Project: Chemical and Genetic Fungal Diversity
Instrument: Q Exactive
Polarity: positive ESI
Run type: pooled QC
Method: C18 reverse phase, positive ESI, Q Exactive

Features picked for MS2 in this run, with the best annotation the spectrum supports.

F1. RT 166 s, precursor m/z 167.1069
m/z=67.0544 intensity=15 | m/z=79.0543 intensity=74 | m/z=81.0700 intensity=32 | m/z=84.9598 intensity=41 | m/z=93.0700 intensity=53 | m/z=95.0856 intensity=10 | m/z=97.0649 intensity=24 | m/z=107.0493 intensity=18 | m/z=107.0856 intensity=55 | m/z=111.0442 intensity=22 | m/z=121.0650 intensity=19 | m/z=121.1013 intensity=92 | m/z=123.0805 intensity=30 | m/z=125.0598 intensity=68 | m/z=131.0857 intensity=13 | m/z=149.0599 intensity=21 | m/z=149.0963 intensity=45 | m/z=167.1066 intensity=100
The ion is C10H15O2+. Estimated probability 1.00.
Annotated peaks: 167.1066: precursor; 149.0963: C10H13O+ (H2O lost); 131.0857: C10H11+ (2 H2O lost); 125.0598: C7H9O2+ (C3H6 lost); 123.0805: C8H11O+ (C2H4O lost); 121.1013: C9H13+ (CH2O2 lost); 121.0650: C8H9O+ (C2H6O lost); 111.0442: C6H7O2+ (C4H8 lost); 107.0856: C8H11+ (C2H4O2 lost); 107.0493: C7H7O+ (C3H8O lost); 97.0649: C6H9O+ (C4H6O lost); 95.0856: C7H11+ (C3H4O2 lost); 93.0700: C7H9+ (C3H6O2 lost); 81.0700: C6H9+ (C4H6O2 lost); 79.0543: C6H7+ (C4H8O2 lost); 67.0544: C5H7+

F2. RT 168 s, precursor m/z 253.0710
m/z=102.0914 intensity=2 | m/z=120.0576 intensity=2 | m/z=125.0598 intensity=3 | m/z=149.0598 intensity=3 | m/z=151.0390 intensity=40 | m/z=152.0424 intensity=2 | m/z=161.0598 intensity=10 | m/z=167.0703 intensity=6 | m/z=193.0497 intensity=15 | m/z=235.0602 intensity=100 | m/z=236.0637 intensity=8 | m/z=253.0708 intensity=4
Ion C12H13O6+, likely [M+H]+ of C12H12O6; structure open. Estimated probability 0.99.
Annotated peaks: 253.0708: precursor; 235.0602: C12H11O5+ (H2O lost); 193.0497: C10H9O4+ (C2H4O2 lost); 167.0703: C9H11O3+ (C3H2O3 lost); 161.0598: C10H9O2+ (C2H4O4 lost); 151.0390: C8H7O3+
Structure candidates for C12H12O6 [M+H]+, most likely first: 10% Cc1cc(O)cc2c1C(=O)CC(O)(CC(=O)O)O2 (in silico); 6% 5-(2,4-dihydroxy-6-methylphenyl)-3,5-dioxopentanoic acid, Cc1cc(O)cc(O)c1C(=O)CC(=O)CC(=O)O; 6% CC1(O)CC(=O)c2c(CC(=O)O)cc(O)cc2O1 (in silico); 78% not listed

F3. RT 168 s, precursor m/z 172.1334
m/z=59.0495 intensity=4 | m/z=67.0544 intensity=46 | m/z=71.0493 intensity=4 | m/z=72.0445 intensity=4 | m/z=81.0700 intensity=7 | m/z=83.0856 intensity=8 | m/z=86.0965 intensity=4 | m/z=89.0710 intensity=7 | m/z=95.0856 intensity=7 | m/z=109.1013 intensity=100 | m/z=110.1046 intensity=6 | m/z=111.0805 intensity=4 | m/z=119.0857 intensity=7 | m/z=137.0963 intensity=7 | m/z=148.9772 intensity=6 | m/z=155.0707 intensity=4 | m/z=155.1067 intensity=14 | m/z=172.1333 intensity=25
The ion is C9H18NO2+. Estimated probability 1.00.
Annotated peaks: 172.1333: precursor; 155.1067: C9H15O2+ (NH3 lost); 137.0963: C9H13O+ (H2O + NH3 lost); 119.0857: C9H11+ (2 H2O + NH3 lost); 111.0805: C7H11O+ (C2H7NO lost); 109.1013: C8H13+ (CH5NO2 lost); 95.0856: C7H11+ (C2H7NO2 lost); 83.0856: C6H11+ (C3H7NO2 lost); 81.0700: C6H9+ (C3H9NO2 lost); 71.0493: C4H7O+; 67.0544: C5H7+

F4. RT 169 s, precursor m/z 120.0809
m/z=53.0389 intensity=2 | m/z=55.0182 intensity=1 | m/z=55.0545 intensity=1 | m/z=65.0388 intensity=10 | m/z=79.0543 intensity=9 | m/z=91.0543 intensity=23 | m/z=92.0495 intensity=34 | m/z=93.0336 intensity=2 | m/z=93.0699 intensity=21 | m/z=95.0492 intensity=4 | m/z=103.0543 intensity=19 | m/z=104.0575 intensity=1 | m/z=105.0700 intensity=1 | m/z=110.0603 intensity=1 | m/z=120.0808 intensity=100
The ion is C8H10N+. Possibly formed in the source. Estimated probability 1.00.
Annotated peaks: 120.0808: precursor; 103.0543: C8H7+ (NH3 lost); 93.0699: C7H9+ (HCN lost); 92.0495: C6H6N+ (C2H4 lost); 91.0543: C7H7+ (CH3N lost); 79.0543: C6H7+ (C2H3N lost); 65.0388: C5H5+ (C3H5N lost); 53.0389: C4H5+ (C4H5N lost)

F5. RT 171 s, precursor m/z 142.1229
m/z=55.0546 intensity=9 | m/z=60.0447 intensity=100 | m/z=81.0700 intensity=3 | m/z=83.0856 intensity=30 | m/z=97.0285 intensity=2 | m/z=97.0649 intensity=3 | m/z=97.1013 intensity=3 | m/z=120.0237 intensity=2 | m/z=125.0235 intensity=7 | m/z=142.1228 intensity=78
Ion C8H16NO+, likely [M+H]+ of C8H15NO; structure open. Estimated probability 0.93.
Annotated peaks: 142.1228: precursor; 83.0856: C6H11+ (C2H5NO lost); 60.0447: C2H6NO+ (C6H10 lost); 55.0546: C4H7+ (C4H9NO lost)
Structure candidates for C8H15NO [M+H]+, most likely first: 47% N-Cyclohexylacetamide, CC(=O)NC1CCCCC1; 53% not listed

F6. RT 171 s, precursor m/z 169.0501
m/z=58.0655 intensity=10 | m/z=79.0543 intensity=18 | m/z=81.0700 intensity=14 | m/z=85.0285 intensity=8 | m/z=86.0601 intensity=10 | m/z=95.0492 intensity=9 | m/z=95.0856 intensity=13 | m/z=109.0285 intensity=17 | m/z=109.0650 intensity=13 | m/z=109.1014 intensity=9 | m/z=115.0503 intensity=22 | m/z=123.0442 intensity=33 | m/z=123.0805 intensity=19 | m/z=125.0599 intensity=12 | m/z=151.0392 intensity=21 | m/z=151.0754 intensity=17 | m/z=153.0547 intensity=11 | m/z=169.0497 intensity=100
The ion is C8H9O4+. Estimated probability 0.97.
Annotated peaks: 169.0497: precursor; 151.0392: C8H7O3+ (H2O lost); 125.0599: C7H9O2+ (CO2 lost); 123.0442: C7H7O2+ (CH2O2 lost); 109.0285: C6H5O2+ (C2H4O2 lost); 95.0492: C6H7O+ (C2H2O3 lost); 85.0285: C4H5O2+ (C4H4O2 lost); 81.0700: C6H9+ (C2O4 lost); 79.0543: C6H7+ (C2H2O4 lost)
Structure candidates for C8H8O4 [M+H]+, most likely first: 10% Norcantharidin, O=C1OC(=O)C2C3CCC(O3)C12; 3% 3-acetyl-4-methyl-3H-pyran-2,6-dione, CC(=O)C1C(=O)OC(=O)C=C1C; 87% not listed

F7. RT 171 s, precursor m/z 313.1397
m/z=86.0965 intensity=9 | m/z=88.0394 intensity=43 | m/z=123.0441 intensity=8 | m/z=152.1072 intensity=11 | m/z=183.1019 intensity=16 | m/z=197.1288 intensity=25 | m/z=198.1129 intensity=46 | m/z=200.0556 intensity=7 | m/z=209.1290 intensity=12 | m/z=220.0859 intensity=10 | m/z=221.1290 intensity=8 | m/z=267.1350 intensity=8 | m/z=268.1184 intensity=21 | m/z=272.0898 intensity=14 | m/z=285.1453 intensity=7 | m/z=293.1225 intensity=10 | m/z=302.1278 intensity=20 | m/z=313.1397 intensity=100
The ion is C14H21N2O6+. Class: Carboxylic acids and derivatives. Estimated probability 0.99.
Annotated peaks: 313.1397: precursor; 285.1453: C13H21N2O5+ (CO lost); 268.1184: C13H18NO5+ (CH3NO lost); 267.1350: C13H19N2O4+ (CH2O2 lost); 221.1290: C12H17N2O2+ (C2H4O4 lost); 209.1290: C11H17N2O2+; 200.0556: C8H10NO5+; 198.1129: C10H16NO3+; 197.1288: C10H17N2O2+; 183.1019: C10H15O3+; 152.1072: C9H14NO+; 123.0441: C7H7O2+; 88.0394: C3H6NO2+; 86.0965: C5H12N+

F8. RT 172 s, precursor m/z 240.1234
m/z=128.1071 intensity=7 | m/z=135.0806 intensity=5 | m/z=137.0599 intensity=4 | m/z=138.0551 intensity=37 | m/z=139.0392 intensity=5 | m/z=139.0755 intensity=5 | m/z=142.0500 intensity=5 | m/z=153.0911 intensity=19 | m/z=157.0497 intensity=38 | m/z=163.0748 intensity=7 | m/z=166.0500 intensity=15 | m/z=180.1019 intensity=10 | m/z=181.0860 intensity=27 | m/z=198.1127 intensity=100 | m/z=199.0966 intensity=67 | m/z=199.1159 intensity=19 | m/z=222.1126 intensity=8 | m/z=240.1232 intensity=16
The ion is C12H18NO4+. Estimated probability 1.00.
Annotated peaks: 240.1232: precursor; 222.1126: C12H16NO3+ (H2O lost); 199.0966: C10H15O4+ (C2H3N lost); 198.1127: C10H16NO3+ (C2H2O lost); 181.0860: C10H13O3+ (C2H5NO lost); 180.1019: C10H14NO2+ (C2H4O2 lost); 166.0500: C8H8NO3+ (C4H10O lost); 163.0748: C10H11O2+ (C2H7NO2 lost); 157.0497: C7H9O4+ (C5H9N lost); 153.0911: C9H13O2+ (C3H5NO2 lost); 142.0500: C6H8NO3+ (C6H10O lost); 139.0755: C8H11O2+; 139.0392: C7H7O3+; 138.0551: C7H8NO2+; 137.0599: C8H9O2+; 135.0806: C9H11O+; 128.1071: C7H14NO+

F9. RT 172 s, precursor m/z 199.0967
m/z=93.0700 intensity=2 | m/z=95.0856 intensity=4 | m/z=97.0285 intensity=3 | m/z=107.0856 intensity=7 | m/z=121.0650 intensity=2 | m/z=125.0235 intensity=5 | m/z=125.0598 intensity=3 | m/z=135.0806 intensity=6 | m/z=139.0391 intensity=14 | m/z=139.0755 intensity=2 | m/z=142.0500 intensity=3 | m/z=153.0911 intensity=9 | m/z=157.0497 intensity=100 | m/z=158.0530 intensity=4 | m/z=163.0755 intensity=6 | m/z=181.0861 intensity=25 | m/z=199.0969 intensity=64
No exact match. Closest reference: Frequentin, CCCC=CC=CC1CC(O)C(O)C(=O)C1C=O ([M+H]+ 253.1434), shifted by -54.0470 (-C4H6). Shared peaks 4, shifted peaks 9. That gives C10H14O4 ([M+H]+). The link is tentative. May be an in-source fragment of F8.
Annotated peaks: 199.0969: precursor; 181.0861: C10H13O3+ (H2O lost); 163.0755: C10H11O2+ (2 H2O lost); 157.0497: C7H9O4+ (C3H6 lost); 153.0911: C9H13O2+ (CH2O2 lost); 139.0755: C8H11O2+ (C2H4O2 lost); 139.0391: C7H7O3+ (C3H8O lost); 135.0806: C9H11O+ (CH2O2 + H2O lost); 125.0598: C7H9O2+ (C3H6O2 lost); 107.0856: C8H11+ (C2H4O4 lost); 97.0285: C5H5O2+; 93.0700: C7H9+

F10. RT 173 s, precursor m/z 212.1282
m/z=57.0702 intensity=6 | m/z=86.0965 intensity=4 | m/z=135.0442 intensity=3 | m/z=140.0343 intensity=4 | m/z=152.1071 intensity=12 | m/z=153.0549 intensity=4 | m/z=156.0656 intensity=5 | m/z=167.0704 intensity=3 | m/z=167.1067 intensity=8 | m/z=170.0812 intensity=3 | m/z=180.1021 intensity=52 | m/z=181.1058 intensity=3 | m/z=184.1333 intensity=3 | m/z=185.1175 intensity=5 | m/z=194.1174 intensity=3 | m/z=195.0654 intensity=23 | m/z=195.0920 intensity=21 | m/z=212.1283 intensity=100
Ion C11H18NO3+, likely [M+H]+ of C11H17NO3; structure open. Estimated probability 0.91.
Annotated peaks: 212.1283: precursor; 194.1174: C11H16NO2+ (H2O lost); 185.1175: C10H17O3+ (HCN lost); 184.1333: C10H18NO2+ (CO lost); 180.1021: C10H14NO2+ (CH4O lost); 170.0812: C8H12NO3+ (C3H6 lost); 167.1067: C10H15O2+ (CH3NO lost); 167.0704: C9H11O3+ (C2H7N lost); 156.0656: C7H10NO3+ (C4H8 lost); 153.0549: C8H9O3+ (C3H9N lost); 152.1071: C9H14NO+ (C2H4O2 lost); 140.0343: C6H6NO3+ (C5H12 lost); 135.0442: C8H7O2+ (C3H11NO lost); 86.0965: C5H12N+; 57.0702: C4H9+

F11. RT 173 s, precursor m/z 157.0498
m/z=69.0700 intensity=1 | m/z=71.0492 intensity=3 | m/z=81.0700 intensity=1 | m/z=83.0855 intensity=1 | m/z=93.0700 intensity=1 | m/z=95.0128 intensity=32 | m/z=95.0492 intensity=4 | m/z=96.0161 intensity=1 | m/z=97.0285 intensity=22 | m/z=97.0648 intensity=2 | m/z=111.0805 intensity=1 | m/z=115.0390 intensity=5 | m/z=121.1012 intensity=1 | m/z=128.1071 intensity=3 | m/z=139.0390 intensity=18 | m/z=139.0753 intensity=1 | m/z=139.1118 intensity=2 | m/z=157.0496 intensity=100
The ion is C7H9O4+. Estimated probability 1.00.
Annotated peaks: 157.0496: precursor; 139.0390: C7H7O3+ (H2O lost); 115.0390: C5H7O3+ (C2H2O lost); 97.0285: C5H5O2+ (C2H4O2 lost); 95.0492: C6H7O+ (CH2O3 lost); 95.0128: C5H3O2+ (C2H6O2 lost); 71.0492: C4H7O+ (C3H2O3 lost); 69.0700: C5H9+ (C2O4 lost)

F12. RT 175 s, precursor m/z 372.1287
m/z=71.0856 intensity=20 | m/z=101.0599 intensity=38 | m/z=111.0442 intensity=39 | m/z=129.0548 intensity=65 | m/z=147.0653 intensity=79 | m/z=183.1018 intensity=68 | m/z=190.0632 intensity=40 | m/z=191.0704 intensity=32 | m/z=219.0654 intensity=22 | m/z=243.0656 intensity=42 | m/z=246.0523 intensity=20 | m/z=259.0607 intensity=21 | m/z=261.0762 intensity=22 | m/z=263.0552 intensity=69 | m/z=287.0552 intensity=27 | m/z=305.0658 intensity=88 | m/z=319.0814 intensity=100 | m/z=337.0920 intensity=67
The ion is C16H22NO9+. Estimated probability 0.99.
Annotated peaks: 337.0920: C16H17O8+ (H2O + NH3 lost); 319.0814: C16H15O7+ (2 H2O + NH3 lost); 305.0658: C15H13O7+ (CH9NO2 lost); 287.0552: C15H11O6+ (CH11NO3 lost); 263.0552: C13H11O6+; 261.0762: C14H13O5+; 259.0607: C14H11O5+; 246.0523: C13H10O5+•; 243.0656: C14H11O4+; 219.0654: C12H11O4+; 191.0704: C11H11O3+; 190.0632: C11H10O3+•; 183.1018: C10H15O3+; 147.0653: C6H11O4+; 129.0548: C6H9O3+; 111.0442: C6H7O2+; 101.0599: C5H9O2+; 71.0856: C5H11+

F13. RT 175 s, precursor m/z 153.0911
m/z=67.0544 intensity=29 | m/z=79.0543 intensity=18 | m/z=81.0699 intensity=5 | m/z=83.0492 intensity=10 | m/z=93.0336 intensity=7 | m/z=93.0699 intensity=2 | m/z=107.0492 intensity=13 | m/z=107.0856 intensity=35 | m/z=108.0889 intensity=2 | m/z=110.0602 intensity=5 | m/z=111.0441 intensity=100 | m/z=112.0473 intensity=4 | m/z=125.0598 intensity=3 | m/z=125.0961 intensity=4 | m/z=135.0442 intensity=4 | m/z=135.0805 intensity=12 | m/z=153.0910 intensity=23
The ion is C9H13O2+. Estimated probability 1.00.
Annotated peaks: 153.0910: precursor; 135.0805: C9H11O+ (H2O lost); 111.0441: C6H7O2+ (C3H6 lost); 107.0856: C8H11+ (CH2O2 lost); 107.0492: C7H7O+ (C2H6O lost); 93.0336: C6H5O+ (C3H8O lost); 83.0492: C5H7O+ (C4H6O lost); 81.0699: C6H9+ (C3H4O2 lost); 79.0543: C6H7+ (C3H6O2 lost); 67.0544: C5H7+ (C4H6O2 lost)

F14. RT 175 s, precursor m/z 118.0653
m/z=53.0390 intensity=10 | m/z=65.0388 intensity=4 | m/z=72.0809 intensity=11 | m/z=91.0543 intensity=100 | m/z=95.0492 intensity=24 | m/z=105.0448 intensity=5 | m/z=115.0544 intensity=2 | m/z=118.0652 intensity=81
The ion is C8H8N+. Estimated probability 1.00.
Annotated peaks: 118.0652: precursor; 91.0543: C7H7+ (HCN lost); 53.0390: C4H5+ (C4H3N lost)

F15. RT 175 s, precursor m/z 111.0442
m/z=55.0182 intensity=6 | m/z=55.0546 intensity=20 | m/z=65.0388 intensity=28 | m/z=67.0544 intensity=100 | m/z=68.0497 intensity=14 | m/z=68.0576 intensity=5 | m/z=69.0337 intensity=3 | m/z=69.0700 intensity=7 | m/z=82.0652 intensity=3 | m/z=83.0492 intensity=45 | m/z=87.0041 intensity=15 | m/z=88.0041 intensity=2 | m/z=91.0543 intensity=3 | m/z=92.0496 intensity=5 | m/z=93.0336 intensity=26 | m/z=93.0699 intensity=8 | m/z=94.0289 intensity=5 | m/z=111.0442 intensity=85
The ion is C6H7O2+. Estimated probability 1.00.
Annotated peaks: 111.0442: precursor; 93.0336: C6H5O+ (H2O lost); 83.0492: C5H7O+ (CO lost); 67.0544: C5H7+ (CO2 lost); 65.0388: C5H5+ (CH2O2 lost); 55.0546: C4H7+ (C2O2 lost); 55.0182: C3H3O+ (C3H4O lost)

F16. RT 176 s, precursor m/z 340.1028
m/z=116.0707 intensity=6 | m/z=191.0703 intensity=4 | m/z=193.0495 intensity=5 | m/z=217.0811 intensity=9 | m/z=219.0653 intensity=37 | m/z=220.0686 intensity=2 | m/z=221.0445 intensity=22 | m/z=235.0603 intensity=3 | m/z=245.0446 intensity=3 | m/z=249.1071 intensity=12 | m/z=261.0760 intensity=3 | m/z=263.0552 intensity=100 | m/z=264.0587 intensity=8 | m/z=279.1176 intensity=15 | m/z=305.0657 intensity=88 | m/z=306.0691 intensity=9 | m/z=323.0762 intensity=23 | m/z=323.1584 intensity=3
Ion C15H18NO8+, likely [M+NH4]+ of C15H14O8; structure open. Estimated probability 0.99.
Annotated peaks: 323.0762: C15H15O8+ (NH3 lost); 305.0657: C15H13O7+ (H2O + NH3 lost); 263.0552: C13H11O6+ (C2H7NO2 lost); 221.0445: C11H9O5+; 219.0653: C12H11O4+; 193.0495: C10H9O4+

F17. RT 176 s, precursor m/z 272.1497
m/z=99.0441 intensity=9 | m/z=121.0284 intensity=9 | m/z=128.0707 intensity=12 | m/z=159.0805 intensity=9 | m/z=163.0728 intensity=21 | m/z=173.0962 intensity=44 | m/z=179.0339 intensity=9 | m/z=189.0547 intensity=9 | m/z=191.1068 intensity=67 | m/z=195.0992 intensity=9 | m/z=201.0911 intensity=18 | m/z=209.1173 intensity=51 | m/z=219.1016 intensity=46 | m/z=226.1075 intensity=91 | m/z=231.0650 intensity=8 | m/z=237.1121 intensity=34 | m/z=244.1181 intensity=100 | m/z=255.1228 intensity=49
The ion is C13H22NO5+. Estimated probability 1.00.
Annotated peaks: 255.1228: C13H19O5+ (NH3 lost); 244.1181: C11H18NO5+ (C2H4 lost); 237.1121: C13H17O4+ (H2O + NH3 lost); 226.1075: C11H16NO4+ (C2H6O lost); 219.1016: C13H15O3+ (2 H2O + NH3 lost); 209.1173: C12H17O3+ (CH5NO2 lost); 201.0911: C13H13O2+ (H9NO3 lost); 191.1068: C12H15O2+ (CH7NO3 lost); 173.0962: C12H13O+ (CH9NO4 lost); 159.0805: C11H11O+; 121.0284: C7H5O2+; 99.0441: C5H7O2+

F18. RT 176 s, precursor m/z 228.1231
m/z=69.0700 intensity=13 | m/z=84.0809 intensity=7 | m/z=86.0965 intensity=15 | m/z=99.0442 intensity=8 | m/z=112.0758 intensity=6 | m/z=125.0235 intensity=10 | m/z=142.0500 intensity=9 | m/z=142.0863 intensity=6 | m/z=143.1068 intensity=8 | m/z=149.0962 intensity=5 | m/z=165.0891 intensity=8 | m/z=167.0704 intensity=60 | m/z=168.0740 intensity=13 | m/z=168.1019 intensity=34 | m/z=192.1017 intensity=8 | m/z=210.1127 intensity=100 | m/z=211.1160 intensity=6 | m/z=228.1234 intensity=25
Ion C11H18NO4+, likely [M+H]+ of C11H17NO4; structure open. Estimated probability 0.81.
Annotated peaks: 228.1234: precursor; 210.1127: C11H16NO3+ (H2O lost); 192.1017: C11H14NO2+ (2 H2O lost); 168.1019: C9H14NO2+ (C2H4O2 lost); 167.0704: C9H11O3+ (C2H7NO lost); 149.0962: C10H13O+ (CH5NO3 lost); 143.1068: C8H15O2+ (C3H3NO2 lost); 142.0863: C7H12NO2+ (C4H6O2 lost); 142.0500: C6H8NO3+ (C5H10O lost); 125.0235: C6H5O3+; 112.0758: C6H10NO+; 99.0442: C5H7O2+; 86.0965: C5H12N+; 84.0809: C5H10N+; 69.0700: C5H9+

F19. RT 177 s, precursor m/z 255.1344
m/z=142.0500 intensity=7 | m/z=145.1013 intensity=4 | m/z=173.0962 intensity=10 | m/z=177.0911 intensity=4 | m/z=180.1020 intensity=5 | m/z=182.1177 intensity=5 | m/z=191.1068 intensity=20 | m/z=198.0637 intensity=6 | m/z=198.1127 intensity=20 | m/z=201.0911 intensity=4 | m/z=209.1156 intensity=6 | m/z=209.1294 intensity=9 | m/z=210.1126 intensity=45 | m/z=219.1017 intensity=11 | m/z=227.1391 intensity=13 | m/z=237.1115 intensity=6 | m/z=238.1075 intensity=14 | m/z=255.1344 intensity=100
Ion C12H19N2O4+, likely [M+H]+ of C12H18N2O4; structure open. Estimated probability 0.86.
Annotated peaks: 255.1344: precursor; 238.1075: C12H16NO4+ (NH3 lost); 227.1391: C11H19N2O3+ (CO lost); 210.1126: C11H16NO3+ (CH3NO lost); 209.1294: C11H17N2O2+ (CH2O2 lost); 198.1127: C10H16NO3+ (C2H3NO lost); 198.0637: C8H10N2O4+•; 182.1177: C10H16NO2+ (C2H3NO2 lost); 180.1020: C10H14NO2+ (C2H5NO2 lost); 177.0911: C11H13O2+ (CH6N2O2 lost); 145.1013: C11H13+; 142.0500: C6H8NO3+

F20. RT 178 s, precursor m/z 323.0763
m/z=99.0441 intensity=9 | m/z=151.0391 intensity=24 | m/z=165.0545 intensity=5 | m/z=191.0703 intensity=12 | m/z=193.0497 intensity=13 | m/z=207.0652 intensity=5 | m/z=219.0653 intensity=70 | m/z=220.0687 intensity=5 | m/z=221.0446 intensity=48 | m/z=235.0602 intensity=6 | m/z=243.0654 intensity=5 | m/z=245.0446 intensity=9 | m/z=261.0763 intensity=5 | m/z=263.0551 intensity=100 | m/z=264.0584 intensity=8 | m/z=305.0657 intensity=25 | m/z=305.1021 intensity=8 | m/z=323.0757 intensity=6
The ion is C15H15O8+. Estimated probability 1.00.
Annotated peaks: 323.0757: precursor; 305.0657: C15H13O7+ (H2O lost); 263.0551: C13H11O6+ (C2H4O2 lost); 261.0763: C14H13O5+ (CH2O3 lost); 245.0446: C13H9O5+ (C2H6O3 lost); 243.0654: C14H11O4+ (CH4O4 lost); 235.0602: C12H11O5+ (C3H4O3 lost); 221.0446: C11H9O5+; 219.0653: C12H11O4+; 207.0652: C11H11O4+; 193.0497: C10H9O4+; 191.0703: C11H11O3+; 165.0545: C9H9O3+; 151.0391: C8H7O3+; 99.0441: C5H7O2+

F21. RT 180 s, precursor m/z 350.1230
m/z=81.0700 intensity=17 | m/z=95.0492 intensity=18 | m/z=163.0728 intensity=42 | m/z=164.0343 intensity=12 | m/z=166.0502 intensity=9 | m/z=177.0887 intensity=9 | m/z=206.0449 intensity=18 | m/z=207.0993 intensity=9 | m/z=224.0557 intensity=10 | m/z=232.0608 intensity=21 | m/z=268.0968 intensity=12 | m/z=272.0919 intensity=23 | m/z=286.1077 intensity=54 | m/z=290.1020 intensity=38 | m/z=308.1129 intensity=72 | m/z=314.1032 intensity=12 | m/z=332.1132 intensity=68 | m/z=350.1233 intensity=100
Ion C17H20NO7+, likely [M+H]+ of C17H19NO7; structure open. Estimated probability 0.90.
Annotated peaks: 350.1233: precursor; 332.1132: C17H18NO6+ (H2O lost); 314.1032: C17H16NO5+ (2 H2O lost); 308.1129: C15H18NO6+ (C2H2O lost); 290.1020: C15H16NO5+ (C2H4O2 lost); 286.1077: C16H16NO4+ (CH2O2 + H2O lost); 272.0919: C15H14NO4+ (C2H6O3 lost); 268.0968: C16H14NO3+ (CH6O4 lost); 232.0608: C12H10NO4+; 224.0557: C10H10NO5+; 206.0449: C10H8NO4+; 166.0502: C8H8NO3+; 164.0343: C8H6NO3+; 95.0492: C6H7O+; 81.0700: C6H9+

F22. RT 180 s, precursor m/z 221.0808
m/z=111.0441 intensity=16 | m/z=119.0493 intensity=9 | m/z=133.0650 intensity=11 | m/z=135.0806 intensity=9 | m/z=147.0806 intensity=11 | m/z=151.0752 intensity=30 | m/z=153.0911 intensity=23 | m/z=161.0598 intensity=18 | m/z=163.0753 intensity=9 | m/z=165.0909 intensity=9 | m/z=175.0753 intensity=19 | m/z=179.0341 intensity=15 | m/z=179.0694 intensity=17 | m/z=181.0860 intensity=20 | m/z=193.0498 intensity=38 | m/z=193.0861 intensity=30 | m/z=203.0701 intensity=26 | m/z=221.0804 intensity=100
The ion is C12H13O4+. Estimated probability 0.99.
Annotated peaks: 221.0804: precursor; 203.0701: C12H11O3+ (H2O lost); 193.0861: C11H13O3+ (CO lost); 193.0498: C10H9O4+ (C2H4 lost); 179.0694: C10H11O3+ (C2H2O lost); 179.0341: C9H7O4+ (C3H6 lost); 175.0753: C11H11O2+ (CH2O2 lost); 165.0909: C10H13O2+ (C2O2 lost); 163.0753: C10H11O2+ (C2H2O2 lost); 161.0598: C10H9O2+ (C2H4O2 lost); 151.0752: C9H11O2+ (C3H2O2 lost); 147.0806: C10H11O+ (C2H2O3 lost); 135.0806: C9H11O+ (C3H2O3 lost); 133.0650: C9H9O+ (C3H4O3 lost); 119.0493: C8H7O+; 111.0441: C6H7O2+

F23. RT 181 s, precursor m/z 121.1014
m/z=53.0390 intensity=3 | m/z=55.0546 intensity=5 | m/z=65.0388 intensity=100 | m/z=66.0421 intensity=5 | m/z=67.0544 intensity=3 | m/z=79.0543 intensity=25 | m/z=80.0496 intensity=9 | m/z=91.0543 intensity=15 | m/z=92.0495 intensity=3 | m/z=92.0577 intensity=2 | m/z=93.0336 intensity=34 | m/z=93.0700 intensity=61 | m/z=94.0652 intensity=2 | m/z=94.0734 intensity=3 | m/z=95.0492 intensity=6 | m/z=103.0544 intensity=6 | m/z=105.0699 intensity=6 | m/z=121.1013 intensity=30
The ion is C9H13+. Estimated probability 1.00.
Annotated peaks: 121.1013: precursor; 105.0699: C8H9+ (CH4 lost); 93.0700: C7H9+ (C2H4 lost); 91.0543: C7H7+ (C2H6 lost); 79.0543: C6H7+ (C3H6 lost); 65.0388: C5H5+ (C4H8 lost); 55.0546: C4H7+ (C5H6 lost)

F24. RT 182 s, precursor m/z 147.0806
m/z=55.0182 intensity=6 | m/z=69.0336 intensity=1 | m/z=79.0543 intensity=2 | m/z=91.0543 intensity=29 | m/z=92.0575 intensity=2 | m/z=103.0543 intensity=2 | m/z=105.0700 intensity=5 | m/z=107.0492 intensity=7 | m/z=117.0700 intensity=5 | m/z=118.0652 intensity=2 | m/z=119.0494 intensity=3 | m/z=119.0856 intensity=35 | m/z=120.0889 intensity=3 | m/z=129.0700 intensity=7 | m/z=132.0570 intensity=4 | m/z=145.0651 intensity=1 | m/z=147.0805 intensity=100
The ion is C10H11O+. Estimated probability 1.00.
Annotated peaks: 147.0805: precursor; 132.0570: C9H8O+•; 129.0700: C10H9+ (H2O lost); 119.0856: C9H11+ (CO lost); 119.0494: C8H7O+ (C2H4 lost); 117.0700: C9H9+ (CH2O lost); 107.0492: C7H7O+ (C3H4 lost); 105.0700: C8H9+ (C2H2O lost); 103.0543: C8H7+ (C2H4O lost); 91.0543: C7H7+ (C3H4O lost); 79.0543: C6H7+ (C4H4O lost); 55.0182: C3H3O+ (C7H8 lost)

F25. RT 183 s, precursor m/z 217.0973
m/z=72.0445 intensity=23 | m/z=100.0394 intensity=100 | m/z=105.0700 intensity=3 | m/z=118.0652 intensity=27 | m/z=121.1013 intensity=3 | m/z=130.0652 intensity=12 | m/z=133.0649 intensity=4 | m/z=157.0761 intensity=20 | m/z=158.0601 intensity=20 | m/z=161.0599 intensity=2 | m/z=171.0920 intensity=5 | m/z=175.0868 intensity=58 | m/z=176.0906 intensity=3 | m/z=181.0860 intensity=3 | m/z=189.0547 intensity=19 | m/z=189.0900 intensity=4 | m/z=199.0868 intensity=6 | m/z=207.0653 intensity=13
The ion is C12H13N2O2+. Class: Indoles and derivatives. Estimated probability 1.00.
Annotated peaks: 199.0868: C12H11N2O+ (H2O lost); 175.0868: C10H11N2O+ (C2H2O lost); 171.0920: C11H11N2+ (CH2O2 lost); 158.0601: C10H8NO+ (C2H5NO lost); 157.0761: C10H9N2+ (C2H4O2 lost); 130.0652: C9H8N+ (C3H5NO2 lost); 118.0652: C8H8N+ (C4H5NO2 lost); 100.0394: C4H6NO2+; 72.0445: C3H6NO+

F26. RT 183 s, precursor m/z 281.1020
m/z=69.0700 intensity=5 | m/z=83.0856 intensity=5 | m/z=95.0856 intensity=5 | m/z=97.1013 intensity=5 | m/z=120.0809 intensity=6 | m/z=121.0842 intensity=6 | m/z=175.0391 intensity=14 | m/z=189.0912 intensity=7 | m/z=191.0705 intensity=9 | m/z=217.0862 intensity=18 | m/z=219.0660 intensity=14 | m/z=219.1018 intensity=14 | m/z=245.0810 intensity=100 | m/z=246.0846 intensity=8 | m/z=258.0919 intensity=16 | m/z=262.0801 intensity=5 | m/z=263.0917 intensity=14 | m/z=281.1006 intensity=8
Ion C14H17O6+, likely [M+H]+ of C14H16O6; structure open. Estimated probability 0.95.
Annotated peaks: 281.1006: precursor; 263.0917: C14H15O5+ (H2O lost); 245.0810: C14H13O4+ (2 H2O lost); 219.1018: C13H15O3+ (CH2O3 lost); 219.0660: C12H11O4+ (C2H6O2 lost); 217.0862: C13H13O3+ (CH2O2 + H2O lost); 191.0705: C11H11O3+ (C3H6O3 lost); 189.0912: C12H13O2+ (C2H4O4 lost); 175.0391: C10H7O3+; 97.1013: C7H13+; 95.0856: C7H11+; 83.0856: C6H11+; 69.0700: C5H9+

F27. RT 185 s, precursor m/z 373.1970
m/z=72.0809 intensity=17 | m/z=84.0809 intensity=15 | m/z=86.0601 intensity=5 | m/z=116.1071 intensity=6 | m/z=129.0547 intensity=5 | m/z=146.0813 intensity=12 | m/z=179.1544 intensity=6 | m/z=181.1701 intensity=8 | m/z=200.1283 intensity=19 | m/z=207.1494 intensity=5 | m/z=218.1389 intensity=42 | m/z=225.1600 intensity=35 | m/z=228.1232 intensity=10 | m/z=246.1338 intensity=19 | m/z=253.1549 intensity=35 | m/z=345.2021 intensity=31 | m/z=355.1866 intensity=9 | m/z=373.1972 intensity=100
Ion C17H29N2O7+, likely [M+H]+ of C17H28N2O7; structure open. Estimated probability 0.85.
Annotated peaks: 373.1972: precursor; 355.1866: C17H27N2O6+ (H2O lost); 345.2021: C16H29N2O6+ (CO lost); 253.1549: C13H21N2O3+; 246.1338: C11H20NO5+; 228.1232: C11H18NO4+; 225.1600: C12H21N2O2+; 218.1389: C10H20NO4+; 207.1494: C12H19N2O+; 200.1283: C10H18NO3+; 181.1701: C11H21N2+; 179.1544: C11H19N2+; 146.0813: C6H12NO3+; 129.0547: C6H9O3+; 116.1071: C6H14NO+; 86.0601: C4H8NO+; 84.0809: C5H10N+; 72.0809: C4H10N+

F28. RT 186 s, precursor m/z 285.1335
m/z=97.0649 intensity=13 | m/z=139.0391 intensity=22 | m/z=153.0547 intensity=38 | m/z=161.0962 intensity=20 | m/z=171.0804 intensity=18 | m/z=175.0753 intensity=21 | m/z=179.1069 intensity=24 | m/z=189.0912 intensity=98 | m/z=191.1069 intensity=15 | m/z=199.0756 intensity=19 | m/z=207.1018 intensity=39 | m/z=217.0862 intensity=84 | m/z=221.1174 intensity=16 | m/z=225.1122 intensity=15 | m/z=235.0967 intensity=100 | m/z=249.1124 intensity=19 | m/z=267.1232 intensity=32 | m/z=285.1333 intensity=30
Ion C14H21O6+, likely [M+H]+ of C14H20O6; structure open. Estimated probability 0.97.
Annotated peaks: 285.1333: precursor; 267.1232: C14H19O5+ (H2O lost); 249.1124: C14H17O4+ (2 H2O lost); 235.0967: C13H15O4+ (CH6O2 lost); 225.1122: C12H17O4+ (C2H4O2 lost); 221.1174: C13H17O3+ (CH2O2 + H2O lost); 217.0862: C13H13O3+ (CH8O3 lost); 207.1018: C12H15O3+ (C2H6O3 lost); 199.0756: C13H11O2+ (CH10O4 lost); 191.1069: C12H15O2+ (C2H6O4 lost); 189.0912: C12H13O2+ (C2H8O4 lost); 179.1069: C11H15O2+; 175.0753: C11H11O2+; 171.0804: C12H11O+; 161.0962: C11H13O+; 153.0547: C8H9O3+; 139.0391: C7H7O3+; 97.0649: C6H9O+

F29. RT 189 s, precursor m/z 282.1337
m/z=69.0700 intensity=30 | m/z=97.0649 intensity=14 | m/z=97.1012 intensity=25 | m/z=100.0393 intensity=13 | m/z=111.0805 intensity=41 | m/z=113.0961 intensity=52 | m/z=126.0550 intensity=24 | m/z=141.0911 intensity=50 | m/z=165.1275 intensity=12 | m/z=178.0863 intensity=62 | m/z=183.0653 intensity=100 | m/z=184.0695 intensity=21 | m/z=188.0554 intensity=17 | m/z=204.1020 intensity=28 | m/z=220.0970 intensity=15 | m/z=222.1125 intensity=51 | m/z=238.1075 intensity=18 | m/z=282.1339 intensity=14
Ion C14H20NO5+, likely [M+H]+ of C14H19NO5; structure open. Estimated probability 0.93.
Annotated peaks: 282.1339: precursor; 238.1075: C12H16NO4+ (C2H4O lost); 222.1125: C12H16NO3+ (C2H4O2 lost); 220.0970: C12H14NO3+ (C2H6O2 lost); 204.1020: C12H14NO2+ (C2H6O3 lost); 188.0554: C7H10NO5+ (C7H10 lost); 183.0653: C9H11O4+ (C5H9NO lost); 178.0863: C10H12NO2+; 165.1275: C11H17O+; 141.0911: C8H13O2+; 126.0550: C6H8NO2+; 113.0961: C7H13O+; 111.0805: C7H11O+; 100.0393: C4H6NO2+; 97.1012: C7H13+; 97.0649: C6H9O+; 69.0700: C5H9+
